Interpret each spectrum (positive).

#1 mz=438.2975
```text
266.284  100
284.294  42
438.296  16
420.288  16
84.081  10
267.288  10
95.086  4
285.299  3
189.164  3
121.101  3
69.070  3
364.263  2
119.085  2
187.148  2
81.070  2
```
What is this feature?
C21H44NO6P, seen as [M+H]+: LPE O-16:1. Double-bond position and branching are not determined. (ether lysophosphatidylethanolamine). tR 382 s.
Peak assignments: 438.296 precursor; 420.288 C21H43NO5P+ loss of H2O; 284.294 C18H38NO+; 266.284 C18H36N+; 95.086 C7H11+; 84.081 C5H10N+; 81.070 C6H9+

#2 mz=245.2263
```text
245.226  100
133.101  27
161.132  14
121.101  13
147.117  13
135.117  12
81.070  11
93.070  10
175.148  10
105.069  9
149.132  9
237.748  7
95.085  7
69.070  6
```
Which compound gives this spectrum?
Ion formula C18H29+; adduct and structure open. tR 385 s.
Peak assignments: 245.226 precursor; 175.148 C13H19+ loss of C5H10; 161.132 C12H17+ loss of C6H12; 149.132 C11H17+ loss of C7H12; 147.117 C11H15+ loss of C7H14; 135.117 C10H15+; 133.101 C10H13+; 121.101 C9H13+; 105.069 C8H9+; 95.085 C7H11+; 93.070 C7H9+; 81.070 C6H9+; 69.070 C5H9+

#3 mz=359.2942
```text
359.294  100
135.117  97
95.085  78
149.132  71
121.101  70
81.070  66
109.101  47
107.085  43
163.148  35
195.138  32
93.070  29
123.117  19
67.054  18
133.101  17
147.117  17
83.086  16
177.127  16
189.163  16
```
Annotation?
C24H40O3, seen as [M+H-H2O]+. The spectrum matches Lithocholic acid, C12CCC(C(C)CCC(=O)O)C1(C)CCC1C2CCC2CC(O)CCC21C (MSI level 2). A positional isomer or stereoisomer could give the same spectrum. Compound class: Steroids and steroid derivatives. tR 403 s.
Peak assignments: 359.294 precursor; 195.138 C12H19O2+; 189.163 C14H21+; 177.127 C12H17O+; 163.148 C12H19+; 149.132 C11H17+; 147.117 C11H15+; 135.117 C10H15+; 133.101 C10H13+; 123.117 C9H15+; 121.101 C9H13+; 109.101 C8H13+; 107.085 C8H11+; 95.085 C7H11+; 93.070 C7H9+; 83.086 C6H11+; 81.070 C6H9+; 67.054 C5H7+

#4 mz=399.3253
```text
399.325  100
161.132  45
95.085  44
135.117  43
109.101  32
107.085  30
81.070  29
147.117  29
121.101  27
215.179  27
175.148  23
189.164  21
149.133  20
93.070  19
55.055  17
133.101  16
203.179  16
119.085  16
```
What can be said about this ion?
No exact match. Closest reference: ChenoDeoxyCholic acid, CC(CCC(=O)O)C1CCC2C3C(O)CC4CC(O)CCC4(C)C3CCC12C ([M+H-2H2O]+ 357.2788), shifted by +42.0470 (+C3H6). That gives C27H43O2+. The formula is firmer than the structure. tR 400 s.
Peak assignments: 399.325 precursor; 215.179 C16H23+; 203.179 C15H23+; 189.164 C14H21+; 175.148 C13H19+; 161.132 C12H17+; 149.133 C11H17+; 147.117 C11H15+; 135.117 C10H15+; 133.101 C10H13+; 121.101 C9H13+; 119.085 C9H11+; 109.101 C8H13+; 107.085 C8H11+; 95.085 C7H11+; 93.070 C7H9+; 81.070 C6H9+; 55.055 C4H7+

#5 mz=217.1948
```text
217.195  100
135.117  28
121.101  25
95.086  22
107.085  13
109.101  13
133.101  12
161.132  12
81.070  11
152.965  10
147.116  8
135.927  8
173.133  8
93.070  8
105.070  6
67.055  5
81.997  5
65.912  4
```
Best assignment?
Ion formula C16H25+; adduct and structure open. tR 404 s.
Peak assignments: 217.195 precursor; 173.133 C13H17+ loss of C3H8; 161.132 C12H17+ loss of C4H8; 147.116 C11H15+ loss of C5H10; 135.117 C10H15+ loss of C6H10; 133.101 C10H13+ loss of C6H12; 121.101 C9H13+ loss of C7H12; 109.101 C8H13+; 107.085 C8H11+; 105.070 C8H9+; 95.086 C7H11+; 93.070 C7H9+; 81.070 C6H9+; 67.055 C5H7+

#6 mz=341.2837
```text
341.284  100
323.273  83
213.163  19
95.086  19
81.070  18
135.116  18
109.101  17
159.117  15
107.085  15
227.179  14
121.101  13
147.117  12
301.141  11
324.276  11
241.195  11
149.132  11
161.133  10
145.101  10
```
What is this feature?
Ion formula C24H37O+; adduct and structure open. Likely class: Steroids and steroid derivatives. tR 405 s.
Chance of each structure: CC(CCC=O)C1CCC2C3CCC4CC(O)CCC4(C)C3=CCC12C as [M+H-H2O]+ 0.04; CC(=O)CCCC1CCC2C3CC=C4CC(O)CCC4(C)C3CCC12C as [M+H-H2O]+ 0.03; Lithocholic acid, CC(CCC(=O)O)C1CCC2C3CCC4CC(O)CCC4(C)C3CCC12C as [M+H-2H2O]+ 0.03; not listed 0.90
Peak assignments: 341.284 precursor; 323.273 C24H35+ loss of H2O; 241.195 C18H25+; 227.179 C17H23+; 213.163 C16H21+; 161.133 C12H17+; 159.117 C12H15+; 149.132 C11H17+; 147.117 C11H15+; 145.101 C11H13+; 135.116 C10H15+; 121.101 C9H13+; 109.101 C8H13+; 107.085 C8H11+; 95.086 C7H11+; 81.070 C6H9+

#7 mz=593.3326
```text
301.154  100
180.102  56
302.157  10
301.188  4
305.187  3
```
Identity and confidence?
Ion formula C33H45N4O6+; adduct and structure open. Likely class: Tetrapyrroles and derivatives. tR 394 s.
Peak assignments: 301.154 C17H21N2O3+; 180.102 C10H14NO2+

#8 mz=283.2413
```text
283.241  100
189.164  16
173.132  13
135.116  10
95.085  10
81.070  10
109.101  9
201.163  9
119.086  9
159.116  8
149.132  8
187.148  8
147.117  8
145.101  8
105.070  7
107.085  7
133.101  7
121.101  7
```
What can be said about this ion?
Ion formula C21H31+; adduct and structure open. tR 395 s.
Chance of each structure for C21H34O2 [M+H-2H2O]+: C=CC1CCC2C3C(O)CC4CC(O)CCC4(C)C3CCC12C 0.16; C=CC1CCC2C3CCC4CC(O)CCC4(C)C3CC(O)C12C 0.09; not listed 0.75
Peak assignments: 283.241 precursor; 201.163 C15H21+ loss of C6H10; 189.164 C14H21+ loss of C7H10; 187.148 C14H19+ loss of C7H12; 173.132 C13H17+; 159.116 C12H15+; 149.132 C11H17+; 147.117 C11H15+; 145.101 C11H13+; 135.116 C10H15+; 133.101 C10H13+; 121.101 C9H13+; 119.086 C9H11+; 109.101 C8H13+; 107.085 C8H11+; 105.070 C8H9+; 95.085 C7H11+; 81.070 C6H9+

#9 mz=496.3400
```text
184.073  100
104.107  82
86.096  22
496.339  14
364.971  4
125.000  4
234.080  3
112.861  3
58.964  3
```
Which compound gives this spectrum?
Lipid: LPC 16:0 (C24H50NO7P, [M+H]+). tR 378 s.
Peak assignments: 496.339 precursor; 184.073 C5H15NO4P+; 104.107 C5H14NO+; 86.096 C5H12N+

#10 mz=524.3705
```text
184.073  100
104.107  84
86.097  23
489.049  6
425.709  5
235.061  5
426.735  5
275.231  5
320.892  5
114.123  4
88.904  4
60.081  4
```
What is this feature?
lysophosphatidylcholine; LPC 18:0; C26H54NO7P; [M+H]+. tR 413 s.
Peak assignments: 184.073 C5H15NO4P+; 104.107 C5H14NO+; 86.097 C5H12N+

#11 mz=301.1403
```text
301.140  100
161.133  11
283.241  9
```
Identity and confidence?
Ion formula C16H22NaO4+; adduct and structure open. This ion alone may not settle the call. tR 402 s.
Peak assignments: 301.140 precursor; 161.133 C12H17+

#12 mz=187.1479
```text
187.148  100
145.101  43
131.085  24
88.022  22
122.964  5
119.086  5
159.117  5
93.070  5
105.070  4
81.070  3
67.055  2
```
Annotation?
Ion formula C14H19+; adduct and structure open. tR 404 s.
Peak assignments: 187.148 precursor; 159.117 C12H15+ loss of C2H4; 145.101 C11H13+ loss of C3H6; 131.085 C10H11+ loss of C4H8; 119.086 C9H11+ loss of C5H8; 105.070 C8H9+ loss of C6H10; 93.070 C7H9+ loss of C7H10; 81.070 C6H9+; 67.055 C5H7+

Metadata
Species: Rattus
Acquired on: Q Exactive
Preparation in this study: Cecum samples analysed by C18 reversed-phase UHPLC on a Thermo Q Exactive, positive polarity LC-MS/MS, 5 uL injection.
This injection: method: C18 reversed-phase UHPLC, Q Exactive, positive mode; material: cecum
Data set: SEED - Rat Cecum
